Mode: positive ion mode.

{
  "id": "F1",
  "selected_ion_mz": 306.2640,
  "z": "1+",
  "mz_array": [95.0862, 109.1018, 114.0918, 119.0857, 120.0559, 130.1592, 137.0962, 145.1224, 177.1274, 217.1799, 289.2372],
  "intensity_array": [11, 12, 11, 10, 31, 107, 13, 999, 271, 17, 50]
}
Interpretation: Composition C16H36NO4+; not identified further. This ion alone may not settle the call. Confidence 0.97. Elutes at 9.4 min.
Assigned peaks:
- 289.2372 C16H33O4+ (NH3 lost)
- 145.1224 C8H17O2+
- 130.1592 C8H20N+

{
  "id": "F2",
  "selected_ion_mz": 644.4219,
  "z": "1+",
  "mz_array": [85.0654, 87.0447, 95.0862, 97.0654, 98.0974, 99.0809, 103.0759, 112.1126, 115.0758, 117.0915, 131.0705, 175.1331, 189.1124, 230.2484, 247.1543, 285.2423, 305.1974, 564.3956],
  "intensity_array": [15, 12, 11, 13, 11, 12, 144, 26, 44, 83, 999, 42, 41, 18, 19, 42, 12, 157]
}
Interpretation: Likely formula C30H58O13 ([M+NH4]+, ion C30H62NO13+). Class: Carboxylic acids and derivatives. Confidence 0.97. Elutes at 9.4 min.
Assigned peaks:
- 285.2423 C17H33O3+
- 189.1124 C9H17O4+
- 175.1331 C9H19O3+
- 131.0705 C6H11O3+
- 117.0915 C6H13O2+
- 115.0758 C6H11O2+
- 103.0759 C5H11O2+

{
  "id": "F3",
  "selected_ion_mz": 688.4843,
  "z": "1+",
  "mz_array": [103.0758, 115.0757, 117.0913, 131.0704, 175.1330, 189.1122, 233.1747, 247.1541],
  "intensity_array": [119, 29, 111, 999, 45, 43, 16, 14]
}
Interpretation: Likely formula C33H66O13 ([M+NH4]+, ion C33H70NO13+). Confidence 0.98. Elutes at 9.5 min.
Assigned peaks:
- 189.1122 C9H17O4+
- 175.1330 C9H19O3+
- 131.0704 C6H11O3+
- 117.0913 C6H13O2+
- 103.0758 C5H11O2+
Ranked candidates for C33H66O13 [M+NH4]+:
- CC(O)COC(C)COC(C)COC(C)COC(C)COC(C)COC(C)COC(C)COC(C)COC(C)COC(C)C(=O)O (in silico), p=0.12
- CC(O)COC(C)COC(C)COC(C)COC(C)COC(C)COC(C)COC(C)COC(C)COC(C)COCCC(=O)O, p=0.06
- none of these, p=0.82

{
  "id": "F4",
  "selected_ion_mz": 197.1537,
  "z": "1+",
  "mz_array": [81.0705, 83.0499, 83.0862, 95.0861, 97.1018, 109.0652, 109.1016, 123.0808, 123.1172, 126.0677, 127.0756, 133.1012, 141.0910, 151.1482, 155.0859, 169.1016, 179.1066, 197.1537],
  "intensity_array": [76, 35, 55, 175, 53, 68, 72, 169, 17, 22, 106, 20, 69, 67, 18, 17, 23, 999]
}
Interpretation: Composition C12H21O2+; not identified further. Confidence 1.00. Elutes at 9.5 min.
Assigned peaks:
- 197.1537 C12H21O2+ (precursor)
- 151.1482 C11H19+ (CH2O2 lost)
- 141.0910 C8H13O2+ (C4H8 lost)
- 133.1012 C10H13+ (C2H8O2 lost)
- 127.0756 C7H11O2+ (C5H10 lost)
- 123.1172 C9H15+ (C3H6O2 lost)
- 123.0808 C8H11O+ (C4H10O lost)
- 109.1016 C8H13+ (C4H8O2 lost)
- 109.0652 C7H9O+ (C5H12O lost)
- 97.1018 C7H13+
- 95.0861 C7H11+
- 83.0862 C6H11+
- 83.0499 C5H7O+
- 81.0705 C6H9+

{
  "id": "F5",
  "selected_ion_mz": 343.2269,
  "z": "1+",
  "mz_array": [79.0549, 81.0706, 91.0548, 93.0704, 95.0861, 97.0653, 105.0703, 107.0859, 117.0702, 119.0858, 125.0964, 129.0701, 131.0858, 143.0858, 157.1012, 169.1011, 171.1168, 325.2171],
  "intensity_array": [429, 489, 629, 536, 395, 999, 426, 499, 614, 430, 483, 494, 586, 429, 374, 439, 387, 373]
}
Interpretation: Composition C22H31O3+; not identified further. Confidence 1.00. Elutes at 9.5 min.
Assigned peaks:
- 325.2171 C22H29O2+ (H2O lost)
- 171.1168 C13H15+
- 169.1011 C13H13+
- 157.1012 C12H13+
- 143.0858 C11H11+
- 131.0858 C10H11+
- 129.0701 C10H9+
- 125.0964 C8H13O+
- 119.0858 C9H11+
- 117.0702 C9H9+
- 107.0859 C8H11+
- 105.0703 C8H9+
- 97.0653 C6H9O+
- 95.0861 C7H11+
- 93.0704 C7H9+
- 91.0548 C7H7+
- 81.0706 C6H9+
- 79.0549 C6H7+

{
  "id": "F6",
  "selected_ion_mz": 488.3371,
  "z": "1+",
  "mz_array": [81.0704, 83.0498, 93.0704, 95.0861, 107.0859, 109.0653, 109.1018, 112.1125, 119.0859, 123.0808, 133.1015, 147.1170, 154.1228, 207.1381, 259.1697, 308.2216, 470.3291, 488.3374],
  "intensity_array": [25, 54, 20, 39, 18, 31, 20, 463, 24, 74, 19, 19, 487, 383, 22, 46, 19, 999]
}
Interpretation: Tentative composition C29H46NO5+. Confidence 0.75. Elutes at 9.5 min.
Assigned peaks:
- 488.3374 C29H46NO5+ (precursor)
- 308.2216 C18H30NO3+
- 259.1697 C17H23O2+
- 207.1381 C13H19O2+
- 154.1228 C9H16NO+
- 123.0808 C8H11O+
- 119.0859 C9H11+
- 112.1125 C7H14N+
- 109.1018 C8H13+
- 109.0653 C7H9O+
- 95.0861 C7H11+
- 93.0704 C7H9+
- 83.0498 C5H7O+
- 81.0704 C6H9+

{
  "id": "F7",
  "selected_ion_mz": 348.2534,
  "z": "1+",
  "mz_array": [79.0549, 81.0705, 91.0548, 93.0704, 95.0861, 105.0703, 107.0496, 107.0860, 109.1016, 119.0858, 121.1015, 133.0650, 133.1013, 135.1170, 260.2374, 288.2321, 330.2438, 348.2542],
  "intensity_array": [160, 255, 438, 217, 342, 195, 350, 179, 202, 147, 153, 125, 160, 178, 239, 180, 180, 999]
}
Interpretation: Composition C21H34NO3+; not identified further. Confidence 1.00. Elutes at 9.6 min.
Assigned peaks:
- 348.2542 C21H34NO3+ (precursor)
- 330.2438 C21H32NO2+ (H2O lost)
- 288.2321 C19H30NO+ (C2H4O2 lost)
- 260.2374 C18H30N+ (C3H4O3 lost)
- 135.1170 C10H15+
- 133.1013 C10H13+
- 133.0650 C9H9O+
- 121.1015 C9H13+
- 119.0858 C9H11+
- 109.1016 C8H13+
- 107.0860 C8H11+
- 107.0496 C7H7O+
- 105.0703 C8H9+
- 95.0861 C7H11+
- 93.0704 C7H9+
- 91.0548 C7H7+
- 81.0705 C6H9+
- 79.0549 C6H7+

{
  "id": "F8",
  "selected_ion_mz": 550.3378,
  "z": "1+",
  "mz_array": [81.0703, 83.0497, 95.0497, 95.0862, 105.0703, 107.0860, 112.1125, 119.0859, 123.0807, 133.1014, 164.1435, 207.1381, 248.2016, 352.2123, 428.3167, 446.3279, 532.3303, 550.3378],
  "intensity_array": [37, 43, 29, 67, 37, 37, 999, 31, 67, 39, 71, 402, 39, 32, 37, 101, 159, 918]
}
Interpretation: Tentative composition C30H48NO8+. Confidence 0.70. Elutes at 9.6 min.
Assigned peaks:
- 550.3378 C30H48NO8+ (precursor)
- 532.3303 C30H46NO7+ (H2O lost)
- 446.3279 C27H44NO4+
- 207.1381 C13H19O2+
- 164.1435 C11H18N+
- 123.0807 C8H11O+
- 112.1125 C7H14N+
- 95.0862 C7H11+
- 83.0497 C5H7O+

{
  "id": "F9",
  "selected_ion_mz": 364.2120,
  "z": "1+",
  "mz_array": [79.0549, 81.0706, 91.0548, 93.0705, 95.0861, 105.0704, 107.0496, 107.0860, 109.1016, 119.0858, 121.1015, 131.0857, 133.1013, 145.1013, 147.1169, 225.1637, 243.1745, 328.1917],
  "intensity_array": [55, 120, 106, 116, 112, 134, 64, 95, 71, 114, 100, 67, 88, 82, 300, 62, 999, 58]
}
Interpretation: Composition C20H30NO5+; not identified further. Confidence 1.00. Elutes at 9.6 min.
Assigned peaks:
- 328.1917 C20H26NO3+ (2 H2O lost)
- 243.1745 C17H23O+
- 225.1637 C17H21+
- 147.1169 C11H15+
- 145.1013 C11H13+
- 133.1013 C10H13+
- 131.0857 C10H11+
- 121.1015 C9H13+
- 119.0858 C9H11+
- 109.1016 C8H13+
- 107.0860 C8H11+
- 107.0496 C7H7O+
- 105.0704 C8H9+
- 95.0861 C7H11+
- 93.0705 C7H9+
- 91.0548 C7H7+
- 81.0706 C6H9+
- 79.0549 C6H7+

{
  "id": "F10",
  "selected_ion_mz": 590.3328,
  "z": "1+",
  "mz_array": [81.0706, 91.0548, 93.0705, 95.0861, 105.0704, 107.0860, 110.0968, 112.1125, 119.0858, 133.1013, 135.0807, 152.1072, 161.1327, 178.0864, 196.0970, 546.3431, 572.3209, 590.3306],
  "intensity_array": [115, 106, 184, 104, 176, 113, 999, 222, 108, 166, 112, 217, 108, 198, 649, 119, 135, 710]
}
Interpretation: The ion is best explained as C32H48NO9+. Elutes at 9.6 min.
Assigned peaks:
- 590.3306 C32H48NO9+ (precursor)
- 546.3431 C31H48NO7+ (CO2 lost)
- 196.0970 C10H14NO3+
- 178.0864 C10H12NO2+
- 161.1327 C12H17+
- 152.1072 C9H14NO+
- 135.0807 C9H11O+
- 133.1013 C10H13+
- 119.0858 C9H11+
- 112.1125 C7H14N+
- 110.0968 C7H12N+
- 107.0860 C8H11+
- 105.0704 C8H9+
- 95.0861 C7H11+
- 93.0705 C7H9+
- 91.0548 C7H7+
- 81.0706 C6H9+

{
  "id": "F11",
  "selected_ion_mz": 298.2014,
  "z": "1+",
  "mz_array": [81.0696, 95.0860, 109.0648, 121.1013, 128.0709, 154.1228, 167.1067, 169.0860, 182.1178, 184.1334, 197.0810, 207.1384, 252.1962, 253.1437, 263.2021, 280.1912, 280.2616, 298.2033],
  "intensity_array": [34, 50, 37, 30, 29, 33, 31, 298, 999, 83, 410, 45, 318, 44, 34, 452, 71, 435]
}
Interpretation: Composition C16H28NO4+; not identified further. Confidence 0.99. Elutes at 9.6 min.
Assigned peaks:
- 298.2033 C16H28NO4+ (precursor)
- 280.1912 C16H26NO3+ (H2O lost)
- 253.1437 C14H21O4+ (C2H7N lost)
- 252.1962 C15H26NO2+ (CH2O2 lost)
- 207.1384 C13H19O2+ (C3H9NO2 lost)
- 197.0810 C10H13O4+
- 184.1334 C10H18NO2+
- 182.1178 C10H16NO2+
- 169.0860 C9H13O3+
- 95.0860 C7H11+

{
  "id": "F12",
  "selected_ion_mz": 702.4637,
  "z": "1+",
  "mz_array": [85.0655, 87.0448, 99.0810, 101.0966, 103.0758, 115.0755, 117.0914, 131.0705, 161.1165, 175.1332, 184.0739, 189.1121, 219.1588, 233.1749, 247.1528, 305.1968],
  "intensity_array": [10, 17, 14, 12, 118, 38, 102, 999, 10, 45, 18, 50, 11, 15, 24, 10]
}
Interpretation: Likely formula C33H64O14 ([M+NH4]+, ion C33H68NO14+). Class: Carboxylic acids and derivatives. Confidence 0.90. Elutes at 9.7 min.
Assigned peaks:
- 189.1121 C9H17O4+
- 175.1332 C9H19O3+
- 131.0705 C6H11O3+
- 117.0914 C6H13O2+
- 103.0758 C5H11O2+

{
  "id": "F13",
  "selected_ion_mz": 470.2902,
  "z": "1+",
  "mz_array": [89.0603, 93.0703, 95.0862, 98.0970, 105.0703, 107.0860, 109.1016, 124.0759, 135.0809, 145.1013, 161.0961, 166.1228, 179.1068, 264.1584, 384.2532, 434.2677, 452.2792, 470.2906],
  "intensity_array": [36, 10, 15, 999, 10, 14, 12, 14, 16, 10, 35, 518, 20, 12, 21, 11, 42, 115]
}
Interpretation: Tentative composition C28H40NO5+. Confidence 0.58. Elutes at 9.7 min.
Assigned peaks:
- 470.2906 C28H40NO5+ (precursor)
- 452.2792 C28H38NO4+ (H2O lost)
- 166.1228 C10H16NO+
- 98.0970 C6H12N+

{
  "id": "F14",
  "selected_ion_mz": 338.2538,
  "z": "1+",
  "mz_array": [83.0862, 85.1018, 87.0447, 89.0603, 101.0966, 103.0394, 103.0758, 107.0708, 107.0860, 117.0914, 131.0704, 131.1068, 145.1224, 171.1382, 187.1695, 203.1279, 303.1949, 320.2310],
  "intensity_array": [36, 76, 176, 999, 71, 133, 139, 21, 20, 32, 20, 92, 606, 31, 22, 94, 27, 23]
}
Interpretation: Likely formula C16H32O6 ([M+NH4]+, ion C16H36NO6+). Confidence 0.98. Elutes at 9.7 min.
Assigned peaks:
- 145.1224 C8H17O2+
- 131.1068 C7H15O2+
- 103.0758 C5H11O2+
- 103.0394 C4H7O3+
- 101.0966 C6H13O+
- 89.0603 C4H9O2+
- 87.0447 C4H7O2+
- 85.1018 C6H13+
Ranked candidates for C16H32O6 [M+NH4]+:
- 2-(2-butoxyethoxy)ethyl 2-(2-butoxyethoxy)acetate, CCCCOCCOCCOC(=O)COCCOCCCC, p=0.46
- none of these, p=0.54

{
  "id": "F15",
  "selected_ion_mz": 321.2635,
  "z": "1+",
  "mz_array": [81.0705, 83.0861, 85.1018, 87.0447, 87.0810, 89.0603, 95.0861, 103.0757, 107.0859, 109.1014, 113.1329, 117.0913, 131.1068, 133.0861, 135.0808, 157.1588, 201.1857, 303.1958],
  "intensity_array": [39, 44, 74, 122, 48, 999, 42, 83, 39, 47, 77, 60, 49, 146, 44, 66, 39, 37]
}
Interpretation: Likely formula C17H36O5 ([M+H]+, ion C17H37O5+). Class: Organooxygen compounds. Confidence 0.99. Elutes at 9.8 min.
Assigned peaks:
- 157.1588 C10H21O+
- 135.0808 C9H11O+
- 131.1068 C7H15O2+
- 117.0913 C6H13O2+
- 113.1329 C8H17+
- 109.1014 C8H13+
- 103.0757 C5H11O2+
- 95.0861 C7H11+
- 87.0810 C5H11O+
- 87.0447 C4H7O2+
- 85.1018 C6H13+
- 83.0861 C6H11+

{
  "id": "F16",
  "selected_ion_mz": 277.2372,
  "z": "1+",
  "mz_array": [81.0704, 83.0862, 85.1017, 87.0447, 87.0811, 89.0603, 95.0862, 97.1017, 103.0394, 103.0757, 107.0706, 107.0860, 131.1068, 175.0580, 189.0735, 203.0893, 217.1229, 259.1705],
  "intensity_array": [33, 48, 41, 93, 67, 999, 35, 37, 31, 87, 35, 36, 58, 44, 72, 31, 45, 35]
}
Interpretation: Likely formula C15H32O4 ([M+H]+, ion C15H33O4+). Class: Organooxygen compounds. Confidence 0.97. Elutes at 9.8 min.
Assigned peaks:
- 131.1068 C7H15O2+
- 103.0757 C5H11O2+
- 87.0811 C5H11O+
- 87.0447 C4H7O2+
- 85.1017 C6H13+
- 83.0862 C6H11+

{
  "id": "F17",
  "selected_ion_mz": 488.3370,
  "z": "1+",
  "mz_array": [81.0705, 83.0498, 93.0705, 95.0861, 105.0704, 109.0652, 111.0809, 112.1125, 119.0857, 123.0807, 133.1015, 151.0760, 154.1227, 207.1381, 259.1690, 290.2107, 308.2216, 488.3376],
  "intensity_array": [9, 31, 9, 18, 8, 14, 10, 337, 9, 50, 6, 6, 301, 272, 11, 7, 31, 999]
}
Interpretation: Tentative composition C29H46NO5+. Confidence 0.75. Elutes at 10.0 min.
Assigned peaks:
- 488.3376 C29H46NO5+ (precursor)
- 308.2216 C18H30NO3+
- 207.1381 C13H19O2+
- 154.1227 C9H16NO+
- 123.0807 C8H11O+
- 112.1125 C7H14N+
- 109.0652 C7H9O+
- 95.0861 C7H11+
- 83.0498 C5H7O+

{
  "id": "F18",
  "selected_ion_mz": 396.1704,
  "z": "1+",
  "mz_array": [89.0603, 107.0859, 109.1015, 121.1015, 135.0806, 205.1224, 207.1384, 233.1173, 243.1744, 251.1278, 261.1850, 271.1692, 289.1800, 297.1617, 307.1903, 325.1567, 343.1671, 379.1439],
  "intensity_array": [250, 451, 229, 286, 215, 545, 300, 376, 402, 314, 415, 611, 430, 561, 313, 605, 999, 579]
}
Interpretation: Composition C18H32Cl2NO4+; not identified further. Confidence 0.91. Elutes at 10.0 min.
Assigned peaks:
- 379.1439 C18H29Cl2O4+ (NH3 lost)
- 297.1617 C17H26ClO2+ (CH6ClNO2 lost)
- 261.1850 C17H25O2+
- 243.1744 C17H23O+
- 207.1384 C13H19O2+
- 205.1224 C13H17O2+
- 135.0806 C9H11O+
- 121.1015 C9H13+
- 109.1015 C8H13+
- 107.0859 C8H11+

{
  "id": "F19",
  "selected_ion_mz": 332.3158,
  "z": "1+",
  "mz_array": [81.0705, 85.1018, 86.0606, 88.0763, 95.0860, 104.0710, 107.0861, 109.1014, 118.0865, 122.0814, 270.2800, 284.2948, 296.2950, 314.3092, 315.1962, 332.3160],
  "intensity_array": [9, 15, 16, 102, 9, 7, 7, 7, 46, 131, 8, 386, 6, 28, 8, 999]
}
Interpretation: Tentative composition C19H42NO3+. Confidence 0.71. Elutes at 10.0 min.
Assigned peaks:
- 332.3160 C19H42NO3+ (precursor)
- 284.2948 C18H38NO+ (CH4O2 lost)
- 122.0814 C4H12NO3+
- 118.0865 C5H12NO2+
- 88.0763 C4H10NO+
- 86.0606 C4H8NO+
- 85.1018 C6H13+

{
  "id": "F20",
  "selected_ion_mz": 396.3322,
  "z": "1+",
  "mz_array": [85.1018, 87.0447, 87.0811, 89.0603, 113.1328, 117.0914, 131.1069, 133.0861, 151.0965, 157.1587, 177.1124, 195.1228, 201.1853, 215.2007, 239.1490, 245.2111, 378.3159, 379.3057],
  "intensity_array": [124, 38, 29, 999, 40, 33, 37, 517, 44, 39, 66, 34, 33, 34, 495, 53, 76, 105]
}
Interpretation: Likely formula C20H42O6 ([M+NH4]+, ion C20H46NO6+). Class: Organooxygen compounds. Confidence 0.94. Elutes at 10.1 min.
Assigned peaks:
- 379.3057 C20H43O6+ (NH3 lost)
- 239.1490 C10H23O6+
- 177.1124 C8H17O4+
- 151.0965 C6H15O4+
- 133.0861 C6H13O3+
- 89.0603 C4H9O2+
- 85.1018 C6H13+
Ranked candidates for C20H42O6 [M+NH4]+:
- 2-[2-[2-[2-(2-decoxyethoxy)ethoxy]ethoxy]ethoxy]ethanol, CCCCCCCCCCOCCOCCOCCOCCOCCO, p=0.52
- CCCCC(C)CCCCOCCOCCOCCOCCOCCO, p=0.06
- CCCCCCC(C)CCOCCOCCOCCOCCOCCO, p=0.05
- CC(C)CCCCCCCOCCOCCOCCOCCOCCO, p=0.04
- CCCCCC(C)CCCOCCOCCOCCOCCOCCO, p=0.04
- none of these, p=0.29

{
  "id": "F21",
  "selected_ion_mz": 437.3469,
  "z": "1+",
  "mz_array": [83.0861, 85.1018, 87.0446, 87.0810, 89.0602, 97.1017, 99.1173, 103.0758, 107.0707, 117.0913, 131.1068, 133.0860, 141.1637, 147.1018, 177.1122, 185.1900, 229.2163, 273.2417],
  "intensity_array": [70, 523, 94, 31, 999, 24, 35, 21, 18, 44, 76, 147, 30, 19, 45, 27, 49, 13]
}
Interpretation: Composition C23H49O7+; not identified further. Class: Organooxygen compounds. Confidence 1.00. Elutes at 10.4 min.
Assigned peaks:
- 229.2163 C14H29O2+
- 177.1122 C8H17O4+
- 133.0860 C6H13O3+
- 131.1068 C7H15O2+
- 117.0913 C6H13O2+
- 89.0602 C4H9O2+
- 87.0446 C4H7O2+
- 85.1018 C6H13+
- 83.0861 C6H11+

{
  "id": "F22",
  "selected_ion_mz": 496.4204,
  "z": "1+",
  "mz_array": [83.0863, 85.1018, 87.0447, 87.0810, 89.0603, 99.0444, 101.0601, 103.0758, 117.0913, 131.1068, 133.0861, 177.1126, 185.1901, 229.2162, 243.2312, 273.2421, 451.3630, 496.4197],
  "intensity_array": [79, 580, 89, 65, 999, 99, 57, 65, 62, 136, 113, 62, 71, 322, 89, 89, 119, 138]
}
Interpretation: Likely formula C26H54O7 ([M+NH4]+, ion C26H58NO7+). Class: Organooxygen compounds. Confidence 0.95. Elutes at 10.6 min.
Assigned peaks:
- 496.4197 C26H58NO7+ (precursor)
- 451.3630 C24H51O7+ (C2H7N lost)
- 229.2162 C14H29O2+
- 185.1901 C12H25O+
- 131.1068 C7H15O2+
- 117.0913 C6H13O2+
- 103.0758 C5H11O2+
- 101.0601 C5H9O2+
- 99.0444 C5H7O2+
- 87.0810 C5H11O+
- 87.0447 C4H7O2+
- 85.1018 C6H13+
- 83.0863 C6H11+

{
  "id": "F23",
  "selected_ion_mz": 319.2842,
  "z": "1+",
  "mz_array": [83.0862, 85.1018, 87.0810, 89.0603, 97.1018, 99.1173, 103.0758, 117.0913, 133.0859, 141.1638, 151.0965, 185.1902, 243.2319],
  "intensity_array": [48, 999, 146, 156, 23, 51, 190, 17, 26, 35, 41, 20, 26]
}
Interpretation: Composition C18H39O4+; not identified further. Class: Organooxygen compounds. Confidence 1.00. Elutes at 10.8 min.
Assigned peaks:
- 151.0965 C6H15O4+
- 103.0758 C5H11O2+
- 99.1173 C7H15+
- 87.0810 C5H11O+
- 85.1018 C6H13+
- 83.0862 C6H11+

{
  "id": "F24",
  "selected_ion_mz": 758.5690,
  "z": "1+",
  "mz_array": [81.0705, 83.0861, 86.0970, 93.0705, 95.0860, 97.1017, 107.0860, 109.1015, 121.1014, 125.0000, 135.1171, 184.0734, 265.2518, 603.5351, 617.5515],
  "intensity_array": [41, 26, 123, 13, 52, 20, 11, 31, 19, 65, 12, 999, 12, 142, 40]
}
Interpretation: Fragments are those of a phosphatidylcholine. Mass fits PC 34:2, C42H80NO8P, as [M+H]+. Elutes at 10.9 min.
Assigned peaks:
- 603.5351 C39H71O4+
- 184.0734 C5H15NO4P+
- 125.0000 C2H6O4P+
- 95.0860 C7H11+
- 86.0970 C5H12N+
- 81.0705 C6H9+

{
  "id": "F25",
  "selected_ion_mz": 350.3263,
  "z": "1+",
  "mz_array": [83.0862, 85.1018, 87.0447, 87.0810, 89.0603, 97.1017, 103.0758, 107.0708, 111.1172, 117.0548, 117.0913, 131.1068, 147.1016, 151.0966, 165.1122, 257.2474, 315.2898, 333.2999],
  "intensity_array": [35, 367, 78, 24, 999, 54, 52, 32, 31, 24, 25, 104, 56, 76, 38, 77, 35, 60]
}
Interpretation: Likely formula C19H40O4 ([M+NH4]+, ion C19H44NO4+). Class: Organooxygen compounds. Confidence 0.97. Elutes at 11.0 min.
Assigned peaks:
- 333.2999 C19H41O4+ (NH3 lost)
- 257.2474 C16H33O2+ (C3H11NO2 lost)
- 151.0966 C6H15O4+
- 147.1016 C7H15O3+
- 131.1068 C7H15O2+
- 103.0758 C5H11O2+
- 97.1017 C7H13+
- 87.0447 C4H7O2+
- 85.1018 C6H13+
Ranked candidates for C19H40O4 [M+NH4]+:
- 2-[2-(2-tridecoxyethoxy)ethoxy]ethanol, CCCCCCCCCCCCCOCCOCCOCCO, p=0.46
- 2-[2-[2-(11-methyldodecoxy)ethoxy]ethoxy]ethanol, CC(C)CCCCCCCCCCOCCOCCOCCO, p=0.05
- CCCCCCCCCCCCOCCCOCCOCCO (in silico), p=0.03
- none of these, p=0.46

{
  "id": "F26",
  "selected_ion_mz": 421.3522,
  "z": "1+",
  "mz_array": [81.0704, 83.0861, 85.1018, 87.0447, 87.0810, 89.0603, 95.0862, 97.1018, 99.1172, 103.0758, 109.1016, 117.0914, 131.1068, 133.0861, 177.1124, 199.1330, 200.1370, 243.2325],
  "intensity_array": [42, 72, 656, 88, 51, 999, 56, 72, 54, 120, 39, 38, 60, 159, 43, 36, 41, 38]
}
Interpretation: Likely formula C23H48O6 ([M+H]+, ion C23H49O6+). Class: Organooxygen compounds. Confidence 0.95. Elutes at 11.0 min.
Assigned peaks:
- 131.1068 C7H15O2+
- 103.0758 C5H11O2+
- 99.1172 C7H15+
- 97.1018 C7H13+
- 95.0862 C7H11+
- 87.0810 C5H11O+
- 87.0447 C4H7O2+
- 85.1018 C6H13+
- 83.0861 C6H11+
- 81.0704 C6H9+
Ranked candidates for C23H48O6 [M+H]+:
- 2-[2-[2-[2-(2-tridecoxyethoxy)ethoxy]ethoxy]ethoxy]ethanol, CCCCCCCCCCCCCOCCOCCOCCOCCOCCO, p=0.30
- CCCCCCC(C)CCCCCOCCOCCOCCOCCOCCO (in silico), p=0.03
- none of these, p=0.67

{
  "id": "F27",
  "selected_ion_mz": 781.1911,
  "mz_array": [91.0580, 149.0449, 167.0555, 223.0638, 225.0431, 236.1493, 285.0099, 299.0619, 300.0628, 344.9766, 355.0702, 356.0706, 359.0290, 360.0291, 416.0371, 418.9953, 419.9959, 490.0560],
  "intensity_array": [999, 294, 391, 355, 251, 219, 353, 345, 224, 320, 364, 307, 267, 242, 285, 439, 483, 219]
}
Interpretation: Unassigned. Elutes at 11.1 min.

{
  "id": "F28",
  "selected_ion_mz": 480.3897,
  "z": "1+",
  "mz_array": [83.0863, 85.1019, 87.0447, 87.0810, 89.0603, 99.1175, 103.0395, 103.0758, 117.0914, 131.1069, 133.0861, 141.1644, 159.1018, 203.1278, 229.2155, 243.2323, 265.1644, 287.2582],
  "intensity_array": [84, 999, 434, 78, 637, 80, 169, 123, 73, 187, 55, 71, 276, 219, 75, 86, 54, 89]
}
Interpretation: Likely formula C25H50O7 ([M+NH4]+, ion C25H54NO7+). Class: Organooxygen compounds. Confidence 0.96. Elutes at 11.3 min.
Assigned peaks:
- 287.2582 C17H35O3+
- 265.1644 C12H25O6+
- 243.2323 C15H31O2+
- 203.1278 C10H19O4+
- 159.1018 C8H15O3+
- 141.1644 C10H21+
- 131.1069 C7H15O2+
- 117.0914 C6H13O2+
- 103.0758 C5H11O2+
- 103.0395 C4H7O3+
- 99.1175 C7H15+
- 87.0810 C5H11O+
- 87.0447 C4H7O2+
- 85.1019 C6H13+
- 83.0863 C6H11+
Ranked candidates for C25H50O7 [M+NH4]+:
- C=CCOCCOCCOCCOCCOCCOCCOCCCCCCCCCC, p=0.12
- none of these, p=0.88

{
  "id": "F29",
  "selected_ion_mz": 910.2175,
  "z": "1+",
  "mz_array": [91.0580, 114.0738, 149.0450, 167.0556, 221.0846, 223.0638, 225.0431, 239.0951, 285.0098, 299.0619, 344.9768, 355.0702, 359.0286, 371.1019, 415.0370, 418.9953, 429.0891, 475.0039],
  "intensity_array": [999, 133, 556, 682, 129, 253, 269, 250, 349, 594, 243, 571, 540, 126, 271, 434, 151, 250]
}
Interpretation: Unknown. Elutes at 11.4 min.

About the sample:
Source given for the study: environmental samples
Instrument: Q Exactive
Preparation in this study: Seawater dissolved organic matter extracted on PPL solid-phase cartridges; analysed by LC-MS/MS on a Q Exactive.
Setting: coastal survey (SMART)
Extract: PPL solid phase extraction
Material: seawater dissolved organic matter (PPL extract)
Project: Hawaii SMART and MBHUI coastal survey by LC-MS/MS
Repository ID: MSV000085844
